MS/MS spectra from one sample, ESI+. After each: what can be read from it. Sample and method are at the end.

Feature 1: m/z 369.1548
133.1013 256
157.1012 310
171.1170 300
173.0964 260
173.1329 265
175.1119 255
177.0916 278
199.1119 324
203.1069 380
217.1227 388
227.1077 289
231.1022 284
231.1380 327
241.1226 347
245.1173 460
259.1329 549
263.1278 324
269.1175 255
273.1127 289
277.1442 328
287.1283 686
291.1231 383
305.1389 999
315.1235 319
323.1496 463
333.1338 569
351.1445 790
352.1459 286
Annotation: Composition C18H25O8+; not identified further. RT = 5.3 min.
Peaks: 133.1013 C10H13+; 157.1012 C12H13+; 171.1170 C13H15+; 173.0964 C12H13O+; 173.1329 C13H17+; 175.1119 C12H15O+; 177.0916 C11H13O2+; 199.1119 C14H15O+; 203.1069 C13H15O2+; 217.1227 C14H17O2+; 227.1077 C15H15O2+; 231.1022 C14H15O3+; 231.1380 C15H19O2+; 241.1226 C16H17O2+; 245.1173 C15H17O3+; 259.1329 C16H19O3+; 263.1278 C15H19O4+; 269.1175 C17H17O3+; 273.1127 C16H17O4+ (C2H8O4 lost); 277.1442 C16H21O4+ (C2H4O4 lost); 287.1283 C17H19O4+ (CH6O4 lost); 291.1231 C16H19O5+ (C2H6O3 lost); 305.1389 C17H21O5+ (CH2O2 + H2O lost); 315.1235 C18H19O5+ (3 H2O lost); 323.1496 C17H23O6+ (CH2O2 lost); 333.1338 C18H21O6+ (2 H2O lost); 351.1445 C18H23O7+ (H2O lost)

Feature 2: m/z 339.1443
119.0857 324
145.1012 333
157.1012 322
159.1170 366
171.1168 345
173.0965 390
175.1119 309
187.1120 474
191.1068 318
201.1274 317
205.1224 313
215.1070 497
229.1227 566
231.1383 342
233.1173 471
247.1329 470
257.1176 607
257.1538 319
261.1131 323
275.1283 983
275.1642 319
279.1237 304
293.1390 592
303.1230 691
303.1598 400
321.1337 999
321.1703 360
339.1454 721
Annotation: Likely formula C17H22O7 ([M+H]+, ion C17H23O7+). RT = 5.3 min.
Peaks: 119.0857 C9H11+; 145.1012 C11H13+; 157.1012 C12H13+; 159.1170 C12H15+; 171.1168 C13H15+; 173.0965 C12H13O+; 175.1119 C12H15O+; 187.1120 C13H15O+; 191.1068 C12H15O2+; 201.1274 C14H17O+; 205.1224 C13H17O2+; 215.1070 C14H15O2+; 229.1227 C15H17O2+; 231.1383 C15H19O2+; 233.1173 C14H17O3+; 247.1329 C15H19O3+ (C2H4O4 lost); 257.1176 C16H17O3+ (CH6O4 lost); 261.1131 C15H17O4+ (C2H6O3 lost); 275.1283 C16H19O4+ (CH2O2 + H2O lost); 279.1237 C15H19O5+ (C2H4O2 lost); 293.1390 C16H21O5+ (CH2O2 lost); 303.1230 C17H19O5+ (2 H2O lost); 321.1337 C17H21O6+ (H2O lost); 339.1454 precursor

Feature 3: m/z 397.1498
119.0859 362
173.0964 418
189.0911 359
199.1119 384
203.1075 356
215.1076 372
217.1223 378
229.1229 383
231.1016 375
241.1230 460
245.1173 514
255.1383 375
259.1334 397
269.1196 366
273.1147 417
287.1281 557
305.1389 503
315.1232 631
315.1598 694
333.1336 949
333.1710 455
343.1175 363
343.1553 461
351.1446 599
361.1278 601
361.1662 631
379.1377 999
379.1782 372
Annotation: Likely formula C19H24O9 ([M+H]+, ion C19H25O9+). RT = 5.3 min.
Peaks: 119.0859 C9H11+; 173.0964 C12H13O+; 189.0911 C12H13O2+; 199.1119 C14H15O+; 203.1075 C13H15O2+; 215.1076 C14H15O2+; 217.1223 C14H17O2+; 229.1229 C15H17O2+; 231.1016 C14H15O3+; 241.1230 C16H17O2+; 245.1173 C15H17O3+; 255.1383 C17H19O2+; 259.1334 C16H19O3+; 287.1281 C17H19O4+; 305.1389 C17H21O5+ (C2H4O4 lost); 315.1232 C18H19O5+ (CH6O4 lost); 333.1336 C18H21O6+ (CH2O2 + H2O lost); 343.1175 C19H19O6+ (3 H2O lost); 351.1446 C18H23O7+ (CH2O2 lost); 361.1278 C19H21O7+ (2 H2O lost); 379.1377 C19H23O8+ (H2O lost)

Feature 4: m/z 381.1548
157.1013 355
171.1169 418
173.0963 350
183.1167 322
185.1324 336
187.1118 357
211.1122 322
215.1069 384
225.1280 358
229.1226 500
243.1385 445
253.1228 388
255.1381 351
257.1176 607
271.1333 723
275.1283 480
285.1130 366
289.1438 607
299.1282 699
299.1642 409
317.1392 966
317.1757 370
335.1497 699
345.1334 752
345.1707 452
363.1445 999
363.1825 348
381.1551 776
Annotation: Composition C19H25O8+; not identified further. RT = 5.3 min.
Peaks: 157.1013 C12H13+; 171.1169 C13H15+; 173.0963 C12H13O+; 183.1167 C14H15+; 185.1324 C14H17+; 187.1118 C13H15O+; 211.1122 C15H15O+; 215.1069 C14H15O2+; 225.1280 C16H17O+; 229.1226 C15H17O2+; 243.1385 C16H19O2+; 253.1228 C17H17O2+; 255.1381 C17H19O2+; 257.1176 C16H17O3+; 271.1333 C17H19O3+; 275.1283 C16H19O4+; 285.1130 C17H17O4+ (C2H8O4 lost); 289.1438 C17H21O4+ (C2H4O4 lost); 299.1282 C18H19O4+ (CH6O4 lost); 317.1392 C18H21O5+ (CH2O2 + H2O lost); 335.1497 C18H23O6+ (CH2O2 lost); 345.1334 C19H21O6+ (2 H2O lost); 363.1445 C19H23O7+ (H2O lost); 381.1551 precursor

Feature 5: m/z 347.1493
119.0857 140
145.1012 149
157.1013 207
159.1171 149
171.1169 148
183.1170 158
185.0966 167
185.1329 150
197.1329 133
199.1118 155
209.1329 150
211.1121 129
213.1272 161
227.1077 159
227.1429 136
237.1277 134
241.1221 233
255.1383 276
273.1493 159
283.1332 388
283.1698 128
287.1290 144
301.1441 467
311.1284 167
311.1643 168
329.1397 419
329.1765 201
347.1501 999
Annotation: Composition C19H23O6+; not identified further. RT = 5.3 min.
Peaks: 119.0857 C9H11+; 145.1012 C11H13+; 157.1013 C12H13+; 159.1171 C12H15+; 171.1169 C13H15+; 183.1170 C14H15+; 185.0966 C13H13O+; 185.1329 C14H17+; 197.1329 C15H17+; 199.1118 C14H15O+; 209.1329 C16H17+; 211.1121 C15H15O+; 213.1272 C15H17O+; 227.1077 C15H15O2+; 227.1429 C16H19O+; 237.1277 C17H17O+; 241.1221 C16H17O2+; 255.1383 C17H19O2+ (C2H4O4 lost); 273.1493 C17H21O3+ (C2H2O3 lost); 283.1332 C18H19O3+ (CH2O2 + H2O lost); 287.1290 C17H19O4+ (C2H4O2 lost); 301.1441 C18H21O4+ (CH2O2 lost); 311.1284 C19H19O4+ (2 H2O lost); 329.1397 C19H21O5+ (H2O lost); 347.1501 precursor

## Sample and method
Source given for the study: environmental samples
Mass spectrometer: Q Exactive
Sample: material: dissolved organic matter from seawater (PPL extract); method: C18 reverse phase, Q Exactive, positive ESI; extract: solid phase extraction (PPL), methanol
Data set: Lab ETNP 2017 and 2018
Repository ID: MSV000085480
